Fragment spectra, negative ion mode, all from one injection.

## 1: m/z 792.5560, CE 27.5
++, 4-15%:
91.973,91.978,168.044 [C4H11NO4P-],224.070 [C7H15NO5P-],226.927,271.145,279.234 [C18H31O2-],281.249 [C18H33O2-],295.203,303.233 [C20H31O2-],313.320,480.310 [C23H47NO7P-],480.534,734.955
+++, 15-50%:
285.259 [C21H33-]
++++, 50-100%:
255.233 [C16H31O2-],329.249 [C22H33O2-]
Interpretation: Likely formula C45H80NO8P ([M-H]-, ion C45H79NO8P-). Likely class: Glycerophospholipids. Confidence 0.98. RT 572 s.
Ranked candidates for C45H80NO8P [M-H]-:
- PE-NMe2(16:0/22:5(4Z,7Z,10Z,13Z,16Z)), CCCCCC=CCC=CCC=CCC=CCC=CCCC(=O)OC(COC(=O)CCCCCCCCCCCCCCC)COP(=O)(O)OCCN(C)C, p=21%
- PE-NMe2(22:5(4Z,7Z,10Z,13Z,16Z)/16:0), CCCCCC=CCC=CCC=CCC=CCC=CCCC(=O)OCC(COP(=O)(O)OCCN(C)C)OC(=O)CCCCCCCCCCCCCCC, p=15%
- PE-NMe2(20:4(5Z,8Z,11Z,14Z)/18:1(11Z)), CCCCCC=CCC=CCC=CCC=CCCCC(=O)OCC(COP(=O)(O)OCCN(C)C)OC(=O)CCCCCCCCCC=CCCCCCC, p=6%
- PE-NMe2(18:1(9Z)/20:4(8Z,11Z,14Z,17Z)), CCC=CCC=CCC=CCC=CCCCCCCC(=O)OC(COC(=O)CCCCCCCC=CCCCCCCCC)COP(=O)(O)OCCN(C)C, p=4%
- other, p=54%

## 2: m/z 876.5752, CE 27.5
+++, 15-50%:
68.027,241.219 [C15H29O2-],283.242 [C21H31-],478.007,789.873,821.743
++++, 50-100%:
91.974,281.248 [C18H33O2-],288.293 [C17H38NO2-],327.234 [C22H31O2-],740.554
Interpretation: The ion is C49H83NO10P-. Likely class: Glycerophospholipids. Confidence 0.92. RT 532 s.

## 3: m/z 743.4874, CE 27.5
+, 0-4%:
224.070,481.313
++, 4-15%:
168.044
+++, 15-50%:
255.233 [C16H31O2-],256.237
++++, 50-100%:
279.233 [C18H31O2-],280.236
Interpretation: Likely formula C40H73O10P ([M-H]-, ion C40H72O10P-). Confidence 0.97. RT 553 s.

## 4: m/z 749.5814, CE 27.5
++, 4-15%:
77.918,180.209,199.157,654.389,684.337
+++, 15-50%:
91.977,168.045 [C4H11NO4P-]
++++, 50-100%:
689.562 [C38H78N2O6P- (C2H4O2 lost)]
Interpretation: Fragments are those of a sphingomyelin. Mass fits SM 34:0;O2, C39H81N2O6P, as [M+HCOO]-. Only the total of carbons and double bonds is known. RT 552 s.

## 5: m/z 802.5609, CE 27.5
+, 0-4%:
140.896,168.044,224.069,305.247,355.071,384.981
++, 4-15%:
91.972,91.978,255.234 [C16H31O2-],430.054,506.325 [C25H49NO7P-],742.539 [C41H77NO8P- (C2H4O2 lost)]
+++, 15-50%:
279.233 [C18H31O2-]
++++, 50-100%:
253.218 [C16H29O2-],281.249 [C18H33O2-]
Interpretation: Lipid: PC 16:1_18:1 (C42H80NO8P, [M+HCOO]-). RT 526 s.

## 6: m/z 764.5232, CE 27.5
+, 0-4%:
102.961,187.843
++, 4-15%:
91.977,140.013,196.040,241.219 [C15H29O2-],255.235 [C16H31O2-],259.244 [C19H31-],478.296 [C23H45NO7P-]
+++, 15-50%:
281.249 [C18H33O2-]
++++, 50-100%:
303.233 [C20H31O2-]
Interpretation: phosphatidylethanolamine; PE 18:1_20:4; C43H76NO8P; [M-H]-. RT 566 s.

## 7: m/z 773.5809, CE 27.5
++, 4-15%:
78.960 [O3P-],297.296,436.384 [C27H50NO3-],439.746,479.014
+++, 15-50%:
91.976,168.044 [C4H11NO4P-],255.233 [C16H31O2-],256.238
++++, 50-100%:
279.233 [C18H31O2-],280.236,713.562 [C40H78N2O6P- (C2H4O2 lost)]
Interpretation: [M+HCOO]- of SM 36:2;O2, C41H81N2O6P. Confidence 0.97. RT 529 s.

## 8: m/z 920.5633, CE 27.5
++, 4-15%:
74.928,87.870,91.971,165.094,215.759,303.231 [C18H32NaO2-],326.274,414.230,541.386
+++, 15-50%:
91.977
++++, 50-100%:
112.987
Interpretation: The ion is C48H84NNaO12P-. Another ion of the same compound would help confirm this. Confidence 0.98. RT 536 s.

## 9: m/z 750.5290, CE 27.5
+, 0-4%:
452.281
++, 4-15%:
91.974,168.044 [C4H11NO4P-],480.309 [C23H47NO7P-],690.510 [C37H73NO8P- (C2H4O2 lost)]
++++, 50-100%:
227.202 [C14H27O2-],255.233 [C16H31O2-]
Interpretation: Head-group and chain ions give phosphatidylcholine: PC 14:0_16:0, C38H76NO8P, [M+HCOO]-. Branching and the place of the chain on the backbone are not determined. RT 515 s.

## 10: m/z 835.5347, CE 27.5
++, 4-15%:
91.980,297.038 [C9H14O9P-],648.146
+++, 15-50%:
78.959 [O3P-],91.975,152.997 [C3H6O5P-],223.003,288.294,391.225 [C19H36O6P-],553.278 [C25H46O11P-]
++++, 50-100%:
241.013 [C6H10O8P-],255.233 [C16H31O2-],281.248 [C18H33O2-],835.536 [precursor]
Interpretation: phosphatidylinositol; PI 16:0_18:1; C43H81O13P; [M-H]-. RT 565 s.

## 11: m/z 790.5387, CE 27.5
++, 4-15%:
59.014 [C2H3O2-],155.918,224.070 [C7H15NO5P-],229.198 [C17H25-],249.189,423.153,480.310,502.683,722.619
+++, 15-50%:
91.975,168.044 [C4H11NO4P-],283.244 [C21H31-]
++++, 50-100%:
255.233 [C16H31O2-],327.233
Interpretation: Likely formula C45H78NO8P ([M-H]-, ion C45H77NO8P-). Likely class: Glycerophospholipids. Confidence 0.97. RT 518 s.
Ranked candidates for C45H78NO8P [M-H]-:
- PE-NMe2(16:0/22:6(4Z,7Z,10Z,13Z,16Z,19Z)), CCC=CCC=CCC=CCC=CCC=CCC=CCCC(=O)OC(COC(=O)CCCCCCCCCCCCCCC)COP(=O)(O)OCCN(C)C, p=22%
- PE-NMe2(22:6(4Z,7Z,10Z,13Z,16Z,19Z)/16:0), CCC=CCC=CCC=CCC=CCC=CCC=CCCC(=O)OCC(COP(=O)(O)OCCN(C)C)OC(=O)CCCCCCCCCCCCCCC, p=17%
- other, p=61%

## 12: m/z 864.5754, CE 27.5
++, 4-15%:
182.863,348.172,509.865
+++, 15-50%:
91.978,554.399 [C31H57NO5P-],656.306
++++, 50-100%:
255.233 [C16H31O2-],283.243 [C21H31-],327.233
Interpretation: Tentative composition C48H83NO10P-. RT 509 s.

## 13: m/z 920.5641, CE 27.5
++, 4-15%:
91.979,120.882,142.024,146.010 [C4H4NO5-],231.007,476.001
+++, 15-50%:
91.973
++++, 50-100%:
112.987
Interpretation: The ion is C48H84NNaO12P-. Another ion of the same compound would help confirm this. Confidence 0.98. RT 572 s.

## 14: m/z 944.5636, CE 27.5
++, 4-15%:
68.879,152.026,156.969,354.657,805.215
+++, 15-50%:
91.973
++++, 50-100%:
112.987 [C2H2NaO4-]
Interpretation: The ion is C50H84NNaO12P-. Another ion of the same compound would help confirm this. Confidence 0.98. RT 515 s.

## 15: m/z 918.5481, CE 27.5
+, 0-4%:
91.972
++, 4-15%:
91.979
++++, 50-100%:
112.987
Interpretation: The ion is C48H82NNaO12P-. Another ion of the same compound would help confirm this. Confidence 0.97. RT 502 s.

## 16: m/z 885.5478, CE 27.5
+++, 15-50%:
187.992,417.239,579.298 [C27H48O11P-],816.138
++++, 50-100%:
91.972,91.978,127.002,241.012 [C6H10O8P-],281.248 [C18H33O2-],305.249 [C20H33O2-],885.553 [precursor]
Interpretation: Head-group and chain ions give phosphatidylinositol: PI 18:1_20:3, C47H83O13P, [M-H]-. RT 549 s.

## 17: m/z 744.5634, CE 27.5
++, 4-15%:
91.972,119.029,179.056 [C6H11O6-],198.249,280.264 [C18H34NO-],281.248 [C18H33O2-],282.252,289.296,494.528 [C33H68NO-]
+++, 15-50%:
71.014 [C3H3O2-],91.978,101.025 [C4H5O3-],113.026 [C5H5O3-],119.036 [C4H7O4-],698.557 [C40H76NO8- (CH2O2 lost)]
++++, 50-100%:
59.014 [C2H3O2-],89.025 [C3H5O3-],536.505 [C34H66NO3-]
Interpretation: The ion is C41H78NO10-. Confidence 1.00. RT 535 s.

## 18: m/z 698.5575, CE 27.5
++, 4-15%:
124.081,131.036 [C5H7O4-],237.223 [C16H29O-],255.233 [C16H31O2-],347.199,356.745,488.485 [C33H62NO-]
+++, 15-50%:
71.014 [C3H3O2-],113.026,119.036 [C4H7O4-],254.249 [C16H32NO-],280.265 [C18H34NO-],506.493 [C33H64NO2- (C7H12O6 lost)]
++++, 50-100%:
59.014 [C2H3O2-],89.025 [C3H5O3-],91.977,101.026 [C4H5O3-],536.506 [C34H66NO3- (C6H10O5 lost)]
Interpretation: The ion is C40H76NO8-. Likely class: Sphingolipids. Confidence 0.96. RT 539 s.

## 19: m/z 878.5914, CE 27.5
++, 4-15%:
113.143,241.970 [C4H5NO9P-],259.243 [C19H31-],303.941,305.251 [C20H33O2-],397.468,468.687,532.337,557.705
++++, 50-100%:
91.975,303.233 [C20H31O2-],307.265 [C20H35O2-]
Interpretation: The ion is C49H85NO10P-. Likely class: Glycerophospholipids. Confidence 0.99. RT 556 s.

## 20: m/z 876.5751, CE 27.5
+, 0-4%:
281.218,285.257,546.555,682.728
++, 4-15%:
91.976,168.044 [C4H11NO4P-],224.070 [C7H15NO5P-],229.197 [C17H25-],279.232 [C18H31O2-],303.234 [C20H31O2-],305.250 [C20H33O2-],327.194 [C14H32O6P-],329.249 [C22H33O2-],506.325,816.551 [C47H79NO8P- (C2H4O2 lost)]
+++, 15-50%:
283.243 [C21H31-]
++++, 50-100%:
281.249 [C18H33O2-],327.233
Interpretation: Head-group and chain ions give phosphatidylcholine: PC 18:1_22:6, C48H82NO8P, [M+HCOO]-. RT 509 s.

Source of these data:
MS platform: Thermo Q Exactive Orbitrap
Run type: pooled QC
This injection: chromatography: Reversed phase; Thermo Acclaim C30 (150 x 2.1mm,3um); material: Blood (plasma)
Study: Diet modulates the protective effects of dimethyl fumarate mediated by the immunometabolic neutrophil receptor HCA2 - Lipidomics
